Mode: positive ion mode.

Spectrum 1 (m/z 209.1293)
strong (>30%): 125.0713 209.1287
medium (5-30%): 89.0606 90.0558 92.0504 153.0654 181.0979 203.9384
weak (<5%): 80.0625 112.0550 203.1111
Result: The ion is C11H17N2O2+. Estimated probability 0.97. Retention time: 758 s.
Peaks:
  90.0558 C3H8NO2+
  92.0504 C6H6N+
  125.0713 C6H9N2O+
  181.0979 C9H13N2O2+
  209.1287 C11H17N2O2+ precursor

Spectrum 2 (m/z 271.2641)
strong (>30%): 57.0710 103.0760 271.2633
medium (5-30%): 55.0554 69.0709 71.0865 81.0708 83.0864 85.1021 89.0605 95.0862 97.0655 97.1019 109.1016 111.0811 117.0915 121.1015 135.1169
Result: Ion C17H35O2+, likely [M+H]+ of C17H34O2; structure open. Estimated probability 0.99. Retention time: 759 s.
Chance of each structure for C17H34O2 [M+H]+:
  Methyl hexadecanoate, CCCCCCCCCCCCCCCC(=O)OC (0.38)
  other (0.62)
Peaks:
  55.0554 C4H7+
  57.0710 C4H9+
  69.0709 C5H9+
  71.0865 C5H11+
  81.0708 C6H9+
  83.0864 C6H11+
  85.1021 C6H13+
  95.0862 C7H11+
  97.0655 C6H9O+
  97.1019 C7H13+
  103.0760 C5H11O2+
  109.1016 C8H13+
  111.0811 C7H11O+
  117.0915 C6H13O2+
  121.1015 C9H13+
  135.1169 C10H15+
  271.2633 C17H35O2+ precursor

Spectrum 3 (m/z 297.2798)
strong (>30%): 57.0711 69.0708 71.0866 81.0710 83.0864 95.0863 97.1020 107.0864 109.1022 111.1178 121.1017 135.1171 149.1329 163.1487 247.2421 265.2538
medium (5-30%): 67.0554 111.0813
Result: The ion is C19H37O2+. Class: Fatty Acyls. Estimated probability 1.00. Retention time: 758 s.
Peaks:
  57.0711 C4H9+
  67.0554 C5H7+
  69.0708 C5H9+
  71.0866 C5H11+
  81.0710 C6H9+
  83.0864 C6H11+
  95.0863 C7H11+
  97.1020 C7H13+
  107.0864 C8H11+
  109.1022 C8H13+
  111.0813 C7H11O+
  111.1178 C8H15+
  121.1017 C9H13+
  135.1171 C10H15+
  149.1329 C11H17+
  163.1487 C12H19+
  265.2538 C18H33O+

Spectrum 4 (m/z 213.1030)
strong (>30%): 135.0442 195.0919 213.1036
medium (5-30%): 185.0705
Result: Ion C13H13N2O+, likely [M+H]+ of C13H12N2O; structure open. Estimated probability 0.98. Retention time: 758 s.
Chance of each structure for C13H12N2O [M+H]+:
  Cordysinin C, CC(O)c1nccc2c1[nH]c1ccccc12 (0.12)
  1-(1H-perimidin-2-yl)ethanol, CC(O)C1=Nc2cccc3cccc(c23)N1 (0.03)
  (4-methyl-9H-pyrido[3,4-b]indol-3-yl)methanol, Cc1c(CO)ncc2[nH]c3ccccc3c12 (0.03)
  other (0.82)
Peaks:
  195.0919 C13H11N2+
  213.1036 C13H13N2O+ precursor

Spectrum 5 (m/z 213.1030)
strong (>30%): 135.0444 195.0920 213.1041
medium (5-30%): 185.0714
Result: Ion C13H13N2O+, likely [M+H]+ of C13H12N2O; structure open. Estimated probability 0.98. Retention time: 759 s.
Chance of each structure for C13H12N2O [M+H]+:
  Cordysinin C, CC(O)c1nccc2c1[nH]c1ccccc12 (0.12)
  1-(1H-perimidin-2-yl)ethanol, CC(O)C1=Nc2cccc3cccc(c23)N1 (0.03)
  (4-methyl-9H-pyrido[3,4-b]indol-3-yl)methanol, Cc1c(CO)ncc2[nH]c3ccccc3c12 (0.03)
  other (0.82)
Peaks:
  185.0714 C11H9N2O+
  195.0920 C13H11N2+
  213.1041 C13H13N2O+ precursor

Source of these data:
Species: Streptomyces coelicolor
MS platform: Diones UltiMate 3000
Study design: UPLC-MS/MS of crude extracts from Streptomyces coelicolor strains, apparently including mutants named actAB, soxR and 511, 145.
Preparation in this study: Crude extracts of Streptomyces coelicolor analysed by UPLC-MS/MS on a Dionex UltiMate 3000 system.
Data set: Streptomyces data August 2019
MassIVE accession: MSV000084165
